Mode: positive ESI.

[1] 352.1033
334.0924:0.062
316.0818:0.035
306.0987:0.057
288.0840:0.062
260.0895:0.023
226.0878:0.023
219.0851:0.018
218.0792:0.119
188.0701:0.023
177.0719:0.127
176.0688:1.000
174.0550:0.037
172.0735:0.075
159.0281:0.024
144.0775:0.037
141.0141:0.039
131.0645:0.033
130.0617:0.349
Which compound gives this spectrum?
Ion C16H18NO8+, likely [M+H]+ of C16H17NO8; structure open. Estimated probability 0.96. RT 2.5 min.
Ranked candidates for C16H17NO8 [M+H]+: O=C(O)Cc1cn(C2OC(C(=O)O)C(O)C(O)C2O)c2ccccc12 (in silico) 19%; Indolylacetylglucuronide, O=C(Cc1c[nH]c2ccccc12)OC1OC(C(=O)O)C(O)C(O)C1O 4%; none of these 77%

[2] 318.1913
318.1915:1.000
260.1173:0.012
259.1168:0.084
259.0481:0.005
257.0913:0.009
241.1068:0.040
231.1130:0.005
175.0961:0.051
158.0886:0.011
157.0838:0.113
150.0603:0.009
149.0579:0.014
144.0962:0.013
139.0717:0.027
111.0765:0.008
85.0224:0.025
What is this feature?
Ion formula C15H28NO6+; adduct and structure open. Likely class: Fatty Acyls. Estimated probability 1.00. RT 2.3 min.

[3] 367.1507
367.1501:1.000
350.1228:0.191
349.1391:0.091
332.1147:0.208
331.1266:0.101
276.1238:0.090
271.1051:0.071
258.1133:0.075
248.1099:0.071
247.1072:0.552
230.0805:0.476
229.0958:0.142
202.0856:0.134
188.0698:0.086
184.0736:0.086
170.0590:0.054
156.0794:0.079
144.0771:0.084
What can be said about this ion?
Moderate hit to Tryptophan 2-C-mannoside, NC(Cc1c(C2OC(CO)C(O)C(O)C2O)[nH]c2ccccc12)C(=O)O; C17H22N2O7 as [M+H]+. The formula is firmer than the structure. Compound class: Organoheterocyclic compounds / Indoles and derivatives. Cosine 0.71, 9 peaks. RT 0.6 min.

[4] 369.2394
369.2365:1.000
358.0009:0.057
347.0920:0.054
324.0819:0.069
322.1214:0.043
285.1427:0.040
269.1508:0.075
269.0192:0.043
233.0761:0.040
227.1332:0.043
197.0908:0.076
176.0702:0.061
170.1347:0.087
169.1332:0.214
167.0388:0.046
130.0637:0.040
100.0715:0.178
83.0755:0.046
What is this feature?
No annotation. RT 2.6 min.

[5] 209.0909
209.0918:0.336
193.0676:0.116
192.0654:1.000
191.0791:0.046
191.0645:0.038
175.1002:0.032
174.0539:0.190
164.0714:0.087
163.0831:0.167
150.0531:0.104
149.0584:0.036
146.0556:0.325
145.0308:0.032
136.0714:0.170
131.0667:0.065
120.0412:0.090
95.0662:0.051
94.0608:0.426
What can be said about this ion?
Neutral formula C10H12N2O3 ([M+H]+); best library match Kynurenine, SMILES Nc1ccccc1C(=O)CC(N)C(=O)O. (Organooxygen compounds). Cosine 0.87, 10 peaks. RT 0.6 min.

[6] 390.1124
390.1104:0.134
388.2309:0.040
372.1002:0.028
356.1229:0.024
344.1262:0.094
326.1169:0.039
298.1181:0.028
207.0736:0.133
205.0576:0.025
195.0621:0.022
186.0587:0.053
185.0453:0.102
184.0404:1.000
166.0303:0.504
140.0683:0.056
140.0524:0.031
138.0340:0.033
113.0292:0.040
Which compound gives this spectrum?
[M+H]+ of C18H19N3O5S. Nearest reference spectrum cefprozil, CC=CC1=C(C(=O)O)N2C(=O)C(NC(=O)C(N)c3ccc(O)cc3)C2SC1; the fit is partial, so an isomer is as likely. (Lactams). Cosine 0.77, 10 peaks. RT 2.6 min.

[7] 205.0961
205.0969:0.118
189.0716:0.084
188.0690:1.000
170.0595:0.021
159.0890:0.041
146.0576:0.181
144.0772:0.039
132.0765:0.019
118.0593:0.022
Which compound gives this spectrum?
C11H12N2O2, seen as [M+H]+. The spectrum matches Tryptophan, NC(Cc1c[nH]c2ccccc12)C(=O)O (MSI level 2). Alternative with the same formula: O=C(O)CNCc1c[nH]c2ccccc12. Class: Indoles and derivatives. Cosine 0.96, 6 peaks. RT 1.3 min.

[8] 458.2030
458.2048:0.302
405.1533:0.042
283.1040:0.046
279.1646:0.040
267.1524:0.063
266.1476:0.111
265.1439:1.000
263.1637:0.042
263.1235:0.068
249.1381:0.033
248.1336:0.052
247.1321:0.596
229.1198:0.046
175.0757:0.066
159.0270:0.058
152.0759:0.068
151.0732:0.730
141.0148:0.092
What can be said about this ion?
Ion C21H32NO10+, likely [M+NH4]+ of C21H28O10; structure open. Likely class: Organooxygen compounds. Estimated probability 0.95. RT 2.9 min.
Ranked candidates for C21H28O10 [M+NH4]+: gamma-CEHC glucuronide, Cc1c(OC2OC(C(=O)O)C(O)C(O)C2O)cc2c(c1C)OC(C)(CCC(=O)O)CC2 45%; none of these 55%

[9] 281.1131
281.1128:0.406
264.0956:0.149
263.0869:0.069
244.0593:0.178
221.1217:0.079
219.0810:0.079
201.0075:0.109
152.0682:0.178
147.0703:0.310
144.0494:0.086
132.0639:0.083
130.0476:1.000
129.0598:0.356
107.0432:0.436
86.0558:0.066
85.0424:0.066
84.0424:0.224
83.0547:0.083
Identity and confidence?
Ion C13H17N2O5+, likely [M+H]+ of C13H16N2O5; structure open. Likely class: Carboxylic acids and derivatives. Estimated probability 0.94. RT 0.9 min.
Ranked candidates for C13H16N2O5 [M+H]+: 3-hydroxyphenylacetoylglutamine, NC(=O)CCC(NC(=O)Cc1cccc(O)c1)C(=O)O 18%; NC(=O)CCC(NC(=O)Cc1ccc(O)cc1)C(=O)O (in silico) 17%; none of these 65%

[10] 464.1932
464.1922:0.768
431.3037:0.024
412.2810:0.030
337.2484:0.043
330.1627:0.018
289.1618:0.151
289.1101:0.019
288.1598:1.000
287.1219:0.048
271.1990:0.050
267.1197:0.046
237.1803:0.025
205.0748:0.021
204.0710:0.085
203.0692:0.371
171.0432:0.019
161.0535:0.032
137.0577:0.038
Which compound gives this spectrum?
Ion C23H30NO9+, likely [M+H]+ of C23H29NO9; structure open. Likely class: Organooxygen compounds. Estimated probability 0.93. RT 3.0 min.
Ranked candidates for C23H29NO9 [M+H]+: COc1cc(C=CC=CC(=O)N2CCCCC2)ccc1OC1OC(C(=O)O)C(O)C(O)C1O (in silico) 20%; none of these 80%

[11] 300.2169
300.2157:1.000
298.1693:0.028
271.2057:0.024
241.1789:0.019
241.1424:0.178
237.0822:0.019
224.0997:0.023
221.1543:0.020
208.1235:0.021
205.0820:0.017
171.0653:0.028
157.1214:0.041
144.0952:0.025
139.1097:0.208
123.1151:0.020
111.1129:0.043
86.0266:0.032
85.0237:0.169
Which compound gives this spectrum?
Ion formula C16H30NO4+; adduct and structure open. Likely class: Fatty Acyls. Estimated probability 0.96. RT 3.1 min.

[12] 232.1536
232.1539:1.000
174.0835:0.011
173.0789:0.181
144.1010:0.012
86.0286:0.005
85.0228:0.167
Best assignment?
Ion formula C11H22NO4+; adduct and structure open. Likely class: Fatty Acyls. Estimated probability 1.00. RT 1.0 min.

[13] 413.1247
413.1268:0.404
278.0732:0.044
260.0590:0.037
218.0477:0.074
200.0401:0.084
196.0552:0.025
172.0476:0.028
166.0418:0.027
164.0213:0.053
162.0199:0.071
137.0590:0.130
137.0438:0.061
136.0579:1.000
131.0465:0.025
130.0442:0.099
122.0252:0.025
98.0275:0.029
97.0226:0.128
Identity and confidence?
Ion C15H21N6O6S+, likely [M+H]+ of C15H20N6O6S; structure open. Likely class: 5'-deoxyribonucleosides. Estimated probability 0.91. RT 0.8 min.
Ranked candidates for C15H20N6O6S [M+H]+: CC(=O)NC(CSCC1OC(n2cnc3c(N)ncnc32)C(O)C1O)C(=O)O (in silico) 21%; none of these 79%

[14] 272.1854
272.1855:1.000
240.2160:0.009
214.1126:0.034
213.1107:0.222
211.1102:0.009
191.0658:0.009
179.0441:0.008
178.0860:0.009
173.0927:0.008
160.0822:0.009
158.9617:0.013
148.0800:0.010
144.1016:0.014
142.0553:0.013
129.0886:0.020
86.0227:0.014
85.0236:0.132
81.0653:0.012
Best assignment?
Ion formula C14H26NO4+; adduct and structure open. Likely class: Fatty Acyls. Estimated probability 0.92. RT 2.6 min.

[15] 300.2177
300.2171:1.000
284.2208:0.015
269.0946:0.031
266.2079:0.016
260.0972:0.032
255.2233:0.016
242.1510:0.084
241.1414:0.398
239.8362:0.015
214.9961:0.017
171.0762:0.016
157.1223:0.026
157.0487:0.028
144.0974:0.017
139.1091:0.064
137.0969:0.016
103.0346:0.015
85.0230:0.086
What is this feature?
Ion formula C16H30NO4+; adduct and structure open. Likely class: Fatty Acyls. Estimated probability 0.97. RT 3.1 min.

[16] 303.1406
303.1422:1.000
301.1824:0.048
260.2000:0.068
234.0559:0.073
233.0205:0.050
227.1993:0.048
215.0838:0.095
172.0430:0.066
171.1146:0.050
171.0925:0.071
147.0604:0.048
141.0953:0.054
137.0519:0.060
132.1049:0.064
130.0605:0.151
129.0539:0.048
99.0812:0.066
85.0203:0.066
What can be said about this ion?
Unassigned. RT 2.3 min.

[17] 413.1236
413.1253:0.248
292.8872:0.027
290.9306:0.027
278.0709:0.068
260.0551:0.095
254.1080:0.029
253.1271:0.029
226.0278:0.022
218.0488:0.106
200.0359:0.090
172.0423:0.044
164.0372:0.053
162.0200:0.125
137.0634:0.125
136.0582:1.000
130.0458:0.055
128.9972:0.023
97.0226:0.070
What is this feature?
Ion C15H21N6O6S+, likely [M+H]+ of C15H20N6O6S; structure open. Likely class: 5'-deoxyribonucleosides. Estimated probability 0.94. RT 0.8 min.
Ranked candidates for C15H20N6O6S [M+H]+: CC(=O)NC(CSCC1OC(n2cnc3c(N)ncnc32)C(O)C1O)C(=O)O (in silico) 22%; none of these 78%

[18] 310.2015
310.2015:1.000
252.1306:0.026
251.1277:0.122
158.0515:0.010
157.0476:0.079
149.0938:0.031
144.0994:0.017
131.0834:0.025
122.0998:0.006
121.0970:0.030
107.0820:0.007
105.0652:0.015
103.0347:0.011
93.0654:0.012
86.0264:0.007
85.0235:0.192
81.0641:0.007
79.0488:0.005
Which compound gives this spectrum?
Not annotated. RT 3.0 min.

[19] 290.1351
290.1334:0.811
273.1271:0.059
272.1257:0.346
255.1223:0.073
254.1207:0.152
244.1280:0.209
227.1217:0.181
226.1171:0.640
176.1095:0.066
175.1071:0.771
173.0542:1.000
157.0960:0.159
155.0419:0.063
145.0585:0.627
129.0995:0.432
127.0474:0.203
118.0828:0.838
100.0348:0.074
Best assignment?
Ion C11H20N3O6+, likely [M+H]+ of C11H19N3O6; structure open. Estimated probability 0.98. RT 0.5 min.
Ranked candidates for C11H19N3O6 [M+H]+: Asp-Gly-Val, CC(C)C(NC(=O)CNC(=O)C(N)CC(=O)O)C(=O)O 49%; none of these 51%

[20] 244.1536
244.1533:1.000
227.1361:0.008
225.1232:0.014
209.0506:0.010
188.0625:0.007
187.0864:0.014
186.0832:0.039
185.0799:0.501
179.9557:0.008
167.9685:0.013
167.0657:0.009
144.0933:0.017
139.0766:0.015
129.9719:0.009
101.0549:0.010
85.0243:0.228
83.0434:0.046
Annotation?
Ion formula C12H22NO4+; adduct and structure open. Likely class: Fatty Acyls. Estimated probability 1.00. RT 2.0 min.

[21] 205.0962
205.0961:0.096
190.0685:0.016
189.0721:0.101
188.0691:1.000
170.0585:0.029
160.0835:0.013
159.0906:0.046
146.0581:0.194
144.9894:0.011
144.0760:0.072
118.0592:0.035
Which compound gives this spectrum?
Tryptophan, C11H12N2O2, [M+H]+, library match (level 2). SMILES NC(Cc1c[nH]c2ccccc12)C(=O)O The isomer O=C(O)CNCc1c[nH]c2ccccc12 fits about as well. (Organoheterocyclic compounds > Indoles and derivatives). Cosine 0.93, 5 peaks. RT 1.3 min.

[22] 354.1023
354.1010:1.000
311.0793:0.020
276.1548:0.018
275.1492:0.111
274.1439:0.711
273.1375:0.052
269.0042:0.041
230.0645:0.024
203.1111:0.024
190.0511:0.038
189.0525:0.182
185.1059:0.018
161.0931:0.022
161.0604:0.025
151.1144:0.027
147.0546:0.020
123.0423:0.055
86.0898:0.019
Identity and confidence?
Ion C16H20NO6S+, likely [M+H]+ of C16H19NO6S; structure open. Estimated probability 0.93. RT 3.1 min.
Ranked candidates for C16H19NO6S [M+H]+: O=C(C=CC=Cc1ccc(OS(=O)(=O)O)c(O)c1)N1CCCCC1 (in silico) 8%; O=C(C=CC=Cc1ccc(O)c(OS(=O)(=O)O)c1)N1CCCCC1 (in silico) 7%; none of these 85%

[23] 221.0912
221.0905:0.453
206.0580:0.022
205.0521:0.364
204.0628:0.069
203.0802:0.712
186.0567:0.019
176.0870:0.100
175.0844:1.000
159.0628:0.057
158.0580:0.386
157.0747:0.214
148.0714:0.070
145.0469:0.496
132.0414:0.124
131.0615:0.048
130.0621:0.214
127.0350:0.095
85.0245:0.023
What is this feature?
Ion C11H13N2O3+, likely [M+H]+ of C11H12N2O3; structure open. Estimated probability 0.98. RT 0.5 min.
Ranked candidates for C11H12N2O3 [M+H]+: Oxindolylalanine, NC(CC1C(=O)Nc2ccccc21)C(=O)O 33%; O=C(O)C1CC2(O)c3ccccc3NC2N1 12%; O=CC1CC2(O)c3ccccc3NC2(O)N1 5%; none of these 50%

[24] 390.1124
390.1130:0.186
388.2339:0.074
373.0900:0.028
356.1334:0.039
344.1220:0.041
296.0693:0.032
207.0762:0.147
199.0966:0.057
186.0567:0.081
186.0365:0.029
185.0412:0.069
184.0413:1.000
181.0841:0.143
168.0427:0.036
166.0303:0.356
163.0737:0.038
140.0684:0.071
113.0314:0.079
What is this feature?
Tentative: cefprozil (C18H19N3O5S, [M+H]+), CC=CC1=C(C(=O)O)N2C(=O)C(NC(=O)C(N)c3ccc(O)cc3)C2SC1, or a close isomer. Belongs to Organoheterocyclic compounds > Lactams. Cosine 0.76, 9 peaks. RT 2.6 min.

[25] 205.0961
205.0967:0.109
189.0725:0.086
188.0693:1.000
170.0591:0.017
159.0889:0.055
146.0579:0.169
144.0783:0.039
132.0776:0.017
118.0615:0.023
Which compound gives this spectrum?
Tryptophan, C11H12N2O2, [M+H]+, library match (level 2). SMILES c1(CC(N)C(=O)O)c[nH]c2ccccc12 Alternative with the same formula: O=C(O)CNCc1c[nH]c2ccccc12. Compound class: Indoles and derivatives. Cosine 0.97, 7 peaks. RT 1.3 min.

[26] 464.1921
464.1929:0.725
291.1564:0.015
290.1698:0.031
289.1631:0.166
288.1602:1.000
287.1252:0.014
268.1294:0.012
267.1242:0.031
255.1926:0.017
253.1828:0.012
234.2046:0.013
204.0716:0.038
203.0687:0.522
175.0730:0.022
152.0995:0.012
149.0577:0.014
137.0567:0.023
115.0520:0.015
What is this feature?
Ion C23H30NO9+, likely [M+H]+ of C23H29NO9; structure open. Likely class: Organooxygen compounds. Estimated probability 0.96. RT 3.0 min.
Ranked candidates for C23H29NO9 [M+H]+: COc1cc(C=CC=CC(=O)N2CCCCC2)ccc1OC1OC(C(=O)O)C(O)C(O)C1O (in silico) 20%; none of these 80%

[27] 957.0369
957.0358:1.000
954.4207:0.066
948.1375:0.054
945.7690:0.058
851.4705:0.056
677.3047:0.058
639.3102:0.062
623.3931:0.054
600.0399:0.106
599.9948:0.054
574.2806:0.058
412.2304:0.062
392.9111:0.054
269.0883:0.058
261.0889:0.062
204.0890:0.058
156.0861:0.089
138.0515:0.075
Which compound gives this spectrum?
Unassigned. RT 2.7 min.

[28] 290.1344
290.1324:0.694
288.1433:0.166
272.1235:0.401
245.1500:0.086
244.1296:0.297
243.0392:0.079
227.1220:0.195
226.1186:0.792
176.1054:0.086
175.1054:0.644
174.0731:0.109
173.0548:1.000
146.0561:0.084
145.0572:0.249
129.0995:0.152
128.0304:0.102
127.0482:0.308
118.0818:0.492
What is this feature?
Ion C11H20N3O6+, likely [M+H]+ of C11H19N3O6; structure open. Estimated probability 0.96. RT 0.5 min.
Ranked candidates for C11H19N3O6 [M+H]+: Asp-Gly-Val, CC(C)C(NC(=O)CNC(=O)C(N)CC(=O)O)C(=O)O 49%; none of these 51%

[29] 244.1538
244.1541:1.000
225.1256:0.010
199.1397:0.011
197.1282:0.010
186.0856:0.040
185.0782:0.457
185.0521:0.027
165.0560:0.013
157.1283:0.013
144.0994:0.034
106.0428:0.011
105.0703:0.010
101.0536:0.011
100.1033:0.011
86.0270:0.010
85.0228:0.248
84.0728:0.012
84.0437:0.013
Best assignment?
Ion formula C12H22NO4+; adduct and structure open. Likely class: Fatty Acyls. Estimated probability 1.00. RT 2.0 min.

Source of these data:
Organism: Homo sapiens
Mass spectrometer: maXis
Clinical group: healthy
Material: urine
Project: DrugMetabolism
Tags: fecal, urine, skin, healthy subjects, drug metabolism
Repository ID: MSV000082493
